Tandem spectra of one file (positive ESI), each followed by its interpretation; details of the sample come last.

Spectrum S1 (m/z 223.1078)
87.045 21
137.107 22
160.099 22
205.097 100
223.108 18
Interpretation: C11H15N2O3+; most likely C11H14N2O3 as [M+H]+. No structure assigned. (p = 0.92). RT = 3.8 min.
Fragment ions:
m/z 223.108 C11H15N2O3+ (precursor)
m/z 205.097 C11H13N2O2+
m/z 160.099 C10H12N2+•
m/z 137.107 C8H13N2+
m/z 87.045 C4H7O2+

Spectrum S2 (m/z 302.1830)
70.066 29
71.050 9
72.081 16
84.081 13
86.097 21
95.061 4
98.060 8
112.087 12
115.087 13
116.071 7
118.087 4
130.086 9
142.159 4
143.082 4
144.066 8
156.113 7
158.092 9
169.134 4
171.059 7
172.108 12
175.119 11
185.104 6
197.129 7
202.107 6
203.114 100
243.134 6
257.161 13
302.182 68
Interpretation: C12H24N5O4+; most likely C12H23N5O4 as [M+H]+. No structure assigned. Likely class: Carboxylic acids and derivatives. (p = 0.98). RT = 3.8 min.
Fragment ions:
m/z 302.182 C12H24N5O4+ (precursor)
m/z 257.161 C11H21N4O3+
m/z 243.134 C11H19N2O4+
m/z 203.114 C7H15N4O3+
m/z 202.107 C9H16NO4+
m/z 197.129 C10H17N2O2+
m/z 185.104 C7H13N4O2+
m/z 175.119 C6H15N4O2+
m/z 172.108 C7H14N3O2+
m/z 169.134 C9H17N2O+
m/z 158.092 C6H12N3O2+
m/z 156.113 C7H14N3O+
m/z 144.066 C6H10NO3+
m/z 143.082 C6H11N2O2+
m/z 130.086 C6H12NO2+
m/z 118.087 C5H12NO2+
m/z 116.071 C5H10NO2+
m/z 115.087 C5H11N2O+
m/z 112.087 C5H10N3+
m/z 98.060 C5H8NO+
m/z 86.097 C5H12N+
m/z 84.081 C5H10N+
m/z 72.081 C4H10N+
m/z 71.050 C4H7O+
m/z 70.066 C4H8N+

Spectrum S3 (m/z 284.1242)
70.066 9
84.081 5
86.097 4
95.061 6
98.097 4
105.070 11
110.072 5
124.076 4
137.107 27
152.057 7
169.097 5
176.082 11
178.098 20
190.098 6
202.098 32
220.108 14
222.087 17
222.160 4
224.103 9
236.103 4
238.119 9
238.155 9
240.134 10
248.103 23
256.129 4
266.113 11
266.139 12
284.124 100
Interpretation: C12H18N3O5+; most likely C12H17N3O5 as [M+H]+. No structure assigned. (p = 0.72). RT = 3.9 min.
Fragment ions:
m/z 284.124 C12H18N3O5+ (precursor)
m/z 266.113 C12H16N3O4+
m/z 256.129 C11H18N3O4+
m/z 248.103 C12H14N3O3+
m/z 240.134 C11H18N3O3+
m/z 238.119 C11H16N3O3+
m/z 236.103 C11H14N3O3+
m/z 224.103 C10H14N3O3+
m/z 222.087 C10H12N3O3+
m/z 220.108 C11H14N3O2+
m/z 202.098 C11H12N3O+
m/z 190.098 C10H12N3O+
m/z 178.098 C9H12N3O+
m/z 176.082 C9H10N3O+
m/z 169.097 C8H13N2O2+
m/z 137.107 C8H13N2+
m/z 124.076 C7H10NO+
m/z 110.072 C5H8N3+
m/z 105.070 C8H9+
m/z 98.097 C6H12N+
m/z 95.061 C5H7N2+
m/z 86.097 C5H12N+
m/z 84.081 C5H10N+
m/z 70.066 C4H8N+

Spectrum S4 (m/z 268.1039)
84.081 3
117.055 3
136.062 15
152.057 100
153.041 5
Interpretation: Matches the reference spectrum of 2'-Deoxyguanosine. Formula C10H13N5O4, ion [M+H]+, structure N=c1nc(O)c2ncn(C3CC(O)C(CO)O3)c2[nH]1. (Purine nucleosides). RT = 3.9 min.
Fragment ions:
m/z 153.041 C5H5N4O2+
m/z 152.057 C5H6N5O+ (*n1cnc2c(O)nc(=N)[nH]c21)
m/z 117.055 C5H9O3+ (*C1CC(O)C(CO)O1)

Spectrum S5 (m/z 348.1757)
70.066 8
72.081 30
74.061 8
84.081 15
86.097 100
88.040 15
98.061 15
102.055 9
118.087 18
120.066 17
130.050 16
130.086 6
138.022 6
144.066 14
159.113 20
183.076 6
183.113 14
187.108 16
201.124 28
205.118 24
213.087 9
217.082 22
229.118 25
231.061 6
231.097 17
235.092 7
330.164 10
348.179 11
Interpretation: C14H26N3O7+; most likely C14H25N3O7 as [M+H]+. No structure assigned. (p = 0.94). RT = 3.9 min.
Possible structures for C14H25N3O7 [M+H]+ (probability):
9% Leu-Asp-Thr, CC(C)CC(N)C(=O)NC(CC(=O)O)C(=O)NC(C(=O)O)C(C)O
7% Ile-Asp-Thr, CCC(C)C(N)C(=O)NC(CC(=O)O)C(=O)NC(C(=O)O)C(C)O
84% none of these
Fragment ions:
m/z 348.179 C14H26N3O7+ (precursor)
m/z 235.092 C8H15N2O6+
m/z 231.097 C9H15N2O5+
m/z 231.061 C8H11N2O6+
m/z 229.118 C10H17N2O4+
m/z 217.082 C8H13N2O5+
m/z 213.087 C9H13N2O4+
m/z 205.118 C8H17N2O4+
m/z 201.124 C9H17N2O3+
m/z 187.108 C8H15N2O3+
m/z 183.113 C9H15N2O2+
m/z 183.076 C8H11N2O3+
m/z 159.113 C7H15N2O2+
m/z 144.066 C6H10NO3+
m/z 130.086 C6H12NO2+
m/z 130.050 C5H8NO3+
m/z 120.066 C4H10NO3+
m/z 118.087 C5H12NO2+
m/z 102.055 C4H8NO2+
m/z 98.061 C5H8NO+
m/z 88.040 C3H6NO2+
m/z 86.097 C5H12N+
m/z 84.081 C5H10N+
m/z 74.061 C3H8NO+
m/z 72.081 C4H10N+
m/z 70.066 C4H8N+

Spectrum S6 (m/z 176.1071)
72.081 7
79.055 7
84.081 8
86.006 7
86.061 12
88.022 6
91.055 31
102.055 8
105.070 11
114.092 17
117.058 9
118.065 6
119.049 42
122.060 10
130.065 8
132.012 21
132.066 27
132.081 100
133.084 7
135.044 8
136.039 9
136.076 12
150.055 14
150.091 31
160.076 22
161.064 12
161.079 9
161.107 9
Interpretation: Ion formula C11H14NO+; adduct and structure open. (p = 0.98). RT = 4.0 min.
Fragment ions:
m/z 160.076 C10H10NO+
m/z 150.091 C9H12NO+
m/z 136.076 C8H10NO+
m/z 132.081 C9H10N+
m/z 130.065 C9H8N+
m/z 122.060 C7H8NO+
m/z 119.049 C8H7O+
m/z 118.065 C8H8N+
m/z 105.070 C8H9+
m/z 91.055 C7H7+
m/z 86.061 C4H8NO+
m/z 84.081 C5H10N+
m/z 79.055 C6H7+
m/z 72.081 C4H10N+

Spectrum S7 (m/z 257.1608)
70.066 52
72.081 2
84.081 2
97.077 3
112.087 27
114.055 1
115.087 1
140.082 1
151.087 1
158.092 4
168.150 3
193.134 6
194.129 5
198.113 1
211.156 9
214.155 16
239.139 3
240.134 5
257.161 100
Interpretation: Ion formula C11H21N4O3+; adduct and structure open. Likely class: Carboxylic acids and derivatives. (p = 0.99). RT = 4.1 min.
Fragment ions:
m/z 257.161 C11H21N4O3+ (precursor)
m/z 240.134 C11H18N3O3+
m/z 214.155 C10H20N3O2+
m/z 211.156 C10H19N4O+
m/z 194.129 C10H16N3O+
m/z 168.150 C9H18N3+
m/z 158.092 C6H12N3O2+
m/z 112.087 C5H10N3+
m/z 97.077 C5H9N2+
m/z 72.081 C4H10N+
m/z 70.066 C4H8N+

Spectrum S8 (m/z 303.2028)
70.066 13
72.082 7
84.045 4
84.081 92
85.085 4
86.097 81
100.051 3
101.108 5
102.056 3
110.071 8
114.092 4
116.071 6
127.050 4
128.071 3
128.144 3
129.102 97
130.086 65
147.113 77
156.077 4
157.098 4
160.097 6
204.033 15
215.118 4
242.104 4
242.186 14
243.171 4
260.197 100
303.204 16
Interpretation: C13H27N4O4+; most likely C13H26N4O4 as [M+H]+. No structure assigned. (p = 0.95). RT = 4.1 min.
Possible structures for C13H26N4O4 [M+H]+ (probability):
17% CCC(C)C(NC(N)=O)C(=O)NC(CCCCN)C(=O)O (in silico)
83% none of these
Fragment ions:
m/z 303.204 C13H27N4O4+ (precursor)
m/z 260.197 C12H26N3O3+
m/z 243.171 C12H23N2O3+
m/z 242.186 C12H24N3O2+
m/z 160.097 C7H14NO3+
m/z 147.113 C6H15N2O2+
m/z 130.086 C6H12NO2+
m/z 129.102 C6H13N2O+
m/z 116.071 C5H10NO2+
m/z 110.071 C5H8N3+
m/z 101.108 C5H13N2+
m/z 86.097 C5H12N+
m/z 84.081 C5H10N+
m/z 72.082 C4H10N+
m/z 70.066 C4H8N+

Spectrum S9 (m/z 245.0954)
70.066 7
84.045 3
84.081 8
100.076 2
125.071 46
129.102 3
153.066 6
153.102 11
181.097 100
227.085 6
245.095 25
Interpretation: C10H17N2O3S+; most likely C10H16N2O3S as [M+H]+. No structure assigned. Likely class: Carboxylic acids and derivatives. (p = 0.98). RT = 4.1 min.
Possible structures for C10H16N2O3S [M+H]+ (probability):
38% Cyclo(L-Pro-OMet), C[S+]([O-])CCC1NC(=O)C2CCCN2C1=O
62% none of these
Fragment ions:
m/z 245.095 C10H17N2O3S+ (precursor)
m/z 227.085 C10H15N2O2S+
m/z 181.097 C9H13N2O2+
m/z 153.102 C8H13N2O+
m/z 153.066 C7H9N2O2+
m/z 125.071 C6H9N2O+
m/z 84.081 C5H10N+
m/z 70.066 C4H8N+

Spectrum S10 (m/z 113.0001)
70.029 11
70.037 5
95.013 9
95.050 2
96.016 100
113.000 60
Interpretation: Unknown. RT = 4.2 min

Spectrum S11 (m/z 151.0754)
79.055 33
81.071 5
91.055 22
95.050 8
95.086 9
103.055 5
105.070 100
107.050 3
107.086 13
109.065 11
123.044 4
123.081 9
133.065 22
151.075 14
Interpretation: Ion formula C9H11O2+; adduct and structure open. (p = 1.00). RT = 4.3 min.
Fragment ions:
m/z 151.075 C9H11O2+ (precursor)
m/z 133.065 C9H9O+
m/z 123.081 C8H11O+
m/z 109.065 C7H9O+
m/z 107.086 C8H11+
m/z 105.070 C8H9+
m/z 103.055 C8H7+
m/z 95.086 C7H11+
m/z 95.050 C6H7O+
m/z 91.055 C7H7+
m/z 81.071 C6H9+
m/z 79.055 C6H7+

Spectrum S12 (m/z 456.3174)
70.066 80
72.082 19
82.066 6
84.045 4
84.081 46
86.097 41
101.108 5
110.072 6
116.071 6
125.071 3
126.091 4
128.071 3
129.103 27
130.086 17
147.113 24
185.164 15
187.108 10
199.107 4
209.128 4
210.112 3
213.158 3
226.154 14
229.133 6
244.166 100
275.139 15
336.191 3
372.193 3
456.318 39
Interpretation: C22H42N5O5+; most likely C22H41N5O5 as [M+H]+. No structure assigned. Likely class: Polypeptides. (p = 0.98). RT = 4.3 min.
Possible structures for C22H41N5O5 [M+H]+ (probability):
4% CC(C)CC(N)C(=O)NC(C(=O)N1CCCC1C(=O)NC(CCCCN)C(=O)O)C(C)C (in silico)
3% CCC(C)C(NC(=O)C(N)C(C)C)C(=O)N1CCCC1C(=O)NC(CCCCN)C(=O)O (in silico)
3% CC(C)CC(NC(=O)C(N)C(C)C)C(=O)N1CCCC1C(=O)NC(CCCCN)C(=O)O (in silico)
90% none of these
Fragment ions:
m/z 456.318 C22H42N5O5+ (precursor)
m/z 244.166 C11H22N3O3+
m/z 229.133 C14H17N2O+
m/z 209.128 C11H17N2O2+
m/z 187.108 C8H15N2O3+
m/z 185.164 C10H21N2O+
m/z 147.113 C6H15N2O2+
m/z 130.086 C6H12NO2+
m/z 129.103 C6H13N2O+
m/z 126.091 C7H12NO+
m/z 116.071 C5H10NO2+
m/z 110.072 C5H8N3+
m/z 101.108 C5H13N2+
m/z 86.097 C5H12N+
m/z 84.081 C5H10N+
m/z 82.066 C5H8N+
m/z 72.082 C4H10N+
m/z 70.066 C4H8N+

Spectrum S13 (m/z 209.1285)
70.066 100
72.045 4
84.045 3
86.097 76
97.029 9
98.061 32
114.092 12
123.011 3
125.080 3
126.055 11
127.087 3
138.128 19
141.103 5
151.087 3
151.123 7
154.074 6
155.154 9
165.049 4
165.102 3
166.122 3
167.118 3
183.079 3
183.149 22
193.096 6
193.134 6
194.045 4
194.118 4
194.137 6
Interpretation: Ion formula C11H17N2O2+; adduct and structure open. Likely class: Carboxylic acids and derivatives. (p = 0.99). RT = 4.3 min.
Fragment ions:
m/z 151.123 C9H15N2+
m/z 141.103 C7H13N2O+
m/z 138.128 C9H16N+
m/z 126.055 C6H8NO2+
m/z 114.092 C6H12NO+
m/z 98.061 C5H8NO+
m/z 97.029 C5H5O2+
m/z 86.097 C5H12N+
m/z 70.066 C4H8N+

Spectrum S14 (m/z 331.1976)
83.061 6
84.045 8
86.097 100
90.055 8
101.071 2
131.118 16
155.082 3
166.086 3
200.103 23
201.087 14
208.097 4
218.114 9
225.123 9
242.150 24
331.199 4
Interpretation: C14H27N4O5+; most likely C14H26N4O5 as [M+H]+. No structure assigned. (p = 1.00). RT = 4.4 min.
Possible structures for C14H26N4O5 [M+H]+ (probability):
17% Leu-Gln-Ala, CC(C)CC(N)C(=O)NC(CCC(N)=O)C(=O)NC(C)C(=O)O
13% Ile-Gln-Ala, CCC(C)C(N)C(=O)NC(CCC(N)=O)C(=O)NC(C)C(=O)O
70% none of these
Fragment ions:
m/z 331.199 C14H27N4O5+ (precursor)
m/z 242.150 C11H20N3O3+
m/z 225.123 C11H17N2O3+
m/z 218.114 C8H16N3O4+
m/z 208.097 C11H14NO3+
m/z 201.087 C8H13N2O4+
m/z 200.103 C8H14N3O3+
m/z 131.118 C6H15N2O+
m/z 90.055 C3H8NO2+
m/z 86.097 C5H12N+
m/z 84.045 C4H6NO+
m/z 83.061 C4H7N2+

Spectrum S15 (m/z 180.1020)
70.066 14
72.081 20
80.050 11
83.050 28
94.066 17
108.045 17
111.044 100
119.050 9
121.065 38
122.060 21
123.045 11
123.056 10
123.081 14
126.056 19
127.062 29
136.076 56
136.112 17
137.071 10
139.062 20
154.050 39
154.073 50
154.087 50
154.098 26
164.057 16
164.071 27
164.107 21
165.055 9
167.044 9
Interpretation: Ion formula C10H14NO2+; adduct and structure open. (p = 1.00). RT = 4.4 min.
Fragment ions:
m/z 164.071 C9H10NO2+
m/z 154.087 C8H12NO2+
m/z 136.112 C9H14N+
m/z 136.076 C8H10NO+
m/z 126.056 C6H8NO2+
m/z 123.081 C8H11O+
m/z 123.045 C7H7O2+
m/z 122.060 C7H8NO+
m/z 121.065 C8H9O+
m/z 119.050 C8H7O+
m/z 111.044 C6H7O2+
m/z 108.045 C6H6NO+
m/z 94.066 C6H8N+
m/z 83.050 C5H7O+
m/z 80.050 C5H6N+
m/z 72.081 C4H10N+
m/z 70.066 C4H8N+

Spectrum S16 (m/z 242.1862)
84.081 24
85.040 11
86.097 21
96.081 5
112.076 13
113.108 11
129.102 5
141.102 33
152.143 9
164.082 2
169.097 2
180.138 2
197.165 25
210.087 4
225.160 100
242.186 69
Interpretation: C12H24N3O2+; most likely C12H23N3O2 as [M+H]+. No structure assigned. (p = 0.74). RT = 4.4 min.
Possible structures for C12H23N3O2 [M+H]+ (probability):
40% 3-(4-aminobutyl)-6-(2-methylpropyl)piperazine-2,5-dione, CC(C)CC1NC(=O)C(CCCCN)NC1=O
10% 3-(4-aminobutyl)-6-[(2S)-butan-2-yl]piperazine-2,5-dione, CCC(C)C1NC(=O)C(CCCCN)NC1=O (in silico)
50% none of these
Fragment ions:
m/z 242.186 C12H24N3O2+ (precursor)
m/z 225.160 C12H21N2O2+
m/z 197.165 C11H21N2O+
m/z 152.143 C10H18N+
m/z 141.102 C7H13N2O+
m/z 129.102 C6H13N2O+
m/z 113.108 C6H13N2+
m/z 112.076 C6H10NO+
m/z 96.081 C6H10N+
m/z 86.097 C5H12N+
m/z 85.040 C3H5N2O+
m/z 84.081 C5H10N+

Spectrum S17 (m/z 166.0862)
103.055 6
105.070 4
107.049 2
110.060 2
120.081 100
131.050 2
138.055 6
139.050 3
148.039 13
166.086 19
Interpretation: Neutral formula C9H11NO2 ([M+H]+); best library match Phenylalanine, SMILES NC(Cc1ccccc1)C(=O)O. (Organic acids and derivatives > Carboxylic acids and derivatives). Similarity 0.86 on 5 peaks. RT = 4.4 min.
Fragment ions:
m/z 166.086 C9H12NO2+ (precursor)
m/z 131.050 C9H7O+
m/z 120.081 C8H10N+
m/z 107.049 C7H7O+
m/z 103.055 C8H7+

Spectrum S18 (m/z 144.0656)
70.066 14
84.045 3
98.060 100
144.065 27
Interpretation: Ion formula C6H10NO3+; adduct and structure open. Likely class: Carboxylic acids and derivatives. (p = 1.00). RT = 4.5 min.
Possible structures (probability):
30% Aminoadipate, NC(CCCC(=O)O)C(=O)O as [M+H-H2O]+
6% 2-methyl-3-oxopyrrolidine-2-carboxylic acid, CC1(C(=O)O)NCCC1=O as [M+H]+
64% none of these
Fragment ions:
m/z 144.065 C6H10NO3+ (precursor)
m/z 98.060 C5H8NO+
m/z 70.066 C4H8N+

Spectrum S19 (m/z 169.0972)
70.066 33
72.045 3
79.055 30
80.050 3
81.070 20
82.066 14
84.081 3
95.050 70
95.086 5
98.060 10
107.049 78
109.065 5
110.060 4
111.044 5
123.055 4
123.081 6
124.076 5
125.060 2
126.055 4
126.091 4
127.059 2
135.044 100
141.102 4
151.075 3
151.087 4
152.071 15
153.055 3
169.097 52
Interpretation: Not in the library, but it fragments like 4-(Aminomethyl)benzoic acid (NCc1ccc(C(=O)O)cc1) offset by +17.0265 = +H3N. That gives C8H13N2O2+. The scaffold is a hypothesis. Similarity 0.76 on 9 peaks. RT = 4.5 min.
Fragment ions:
m/z 169.097 C8H13N2O2+ (precursor)
m/z 152.071 C8H10NO2+
m/z 124.076 C7H10NO+
m/z 107.049 C7H7O+
m/z 98.060 C5H8NO+
m/z 95.050 C6H7O+
m/z 82.066 C5H8N+
m/z 80.050 C5H6N+
m/z 79.055 C6H7+
m/z 72.045 C3H6NO+
m/z 70.066 C4H8N+

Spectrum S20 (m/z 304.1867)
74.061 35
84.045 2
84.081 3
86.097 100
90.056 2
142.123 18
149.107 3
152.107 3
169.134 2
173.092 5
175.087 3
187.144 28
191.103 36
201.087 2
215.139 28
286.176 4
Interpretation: C13H26N3O5+; most likely C13H25N3O5 as [M+H]+. No structure assigned. Likely class: Polypeptides. (p = 0.97). RT = 4.5 min.
Possible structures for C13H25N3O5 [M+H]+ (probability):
45% Ile-Thr-Ala, CCC(C)C(N)C(=O)NC(C(=O)NC(C)C(=O)O)C(C)O
6% Leu-Thr-Ala, CC(C)CC(N)C(=O)NC(C(=O)NC(C)C(=O)O)C(C)O
49% none of these
Fragment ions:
m/z 215.139 C10H19N2O3+
m/z 191.103 C7H15N2O4+
m/z 187.144 C9H19N2O2+
m/z 173.092 C7H13N2O3+
m/z 142.123 C8H16NO+
m/z 86.097 C5H12N+
m/z 74.061 C3H8NO+

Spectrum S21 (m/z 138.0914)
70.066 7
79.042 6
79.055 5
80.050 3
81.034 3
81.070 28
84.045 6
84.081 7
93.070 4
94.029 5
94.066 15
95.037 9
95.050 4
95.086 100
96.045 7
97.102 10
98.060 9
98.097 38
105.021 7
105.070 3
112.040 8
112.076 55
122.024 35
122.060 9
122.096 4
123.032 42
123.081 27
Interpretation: Ion formula C8H12NO+; adduct and structure open. (p = 0.96). RT = 4.6 min.
Fragment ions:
m/z 122.060 C7H8NO+
m/z 112.076 C6H10NO+
m/z 98.060 C5H8NO+
m/z 96.045 C5H6NO+
m/z 95.086 C7H11+
m/z 95.050 C6H7O+
m/z 94.066 C6H8N+
m/z 94.029 C5H4NO+
m/z 93.070 C7H9+
m/z 84.081 C5H10N+
m/z 84.045 C4H6NO+
m/z 81.070 C6H9+
m/z 79.055 C6H7+
m/z 70.066 C4H8N+

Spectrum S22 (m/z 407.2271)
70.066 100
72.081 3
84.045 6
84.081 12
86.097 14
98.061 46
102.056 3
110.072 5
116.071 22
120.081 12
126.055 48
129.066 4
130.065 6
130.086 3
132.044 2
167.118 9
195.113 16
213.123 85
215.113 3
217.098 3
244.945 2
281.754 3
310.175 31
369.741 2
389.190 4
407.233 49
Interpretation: C20H31N4O5+; most likely C20H30N4O5 as [M+H]+. No structure assigned. (p = 0.98). RT = 4.6 min.
Possible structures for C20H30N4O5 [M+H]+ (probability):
22% O=C(O)C1CCCN1C(=O)C1CCCN1C(=O)C1CCCN1C(=O)C1CCCN1 (in silico)
3% O=C(OC(=O)C1CCCN1C(=O)C1CCCN1)C1CCCN1C(=O)C1CCCN1
75% none of these
Fragment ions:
m/z 407.233 C20H31N4O5+ (precursor)
m/z 213.123 C10H17N2O3+
m/z 195.113 C10H15N2O2+
m/z 167.118 C9H15N2O+
m/z 130.065 C9H8N+
m/z 126.055 C6H8NO2+
m/z 120.081 C8H10N+
m/z 116.071 C5H10NO2+
m/z 110.072 C5H8N3+
m/z 98.061 C5H8NO+
m/z 86.097 C5H12N+
m/z 84.081 C5H10N+
m/z 84.045 C4H6NO+
m/z 70.066 C4H8N+

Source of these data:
Species: Streptomyces cattleya
Acquired on: Q Exactive
Medium: R5A
Genotype: wild type
Extract: methanol
Title: Comparative genomics metabolomics analysis of Streptomyces species
Accession: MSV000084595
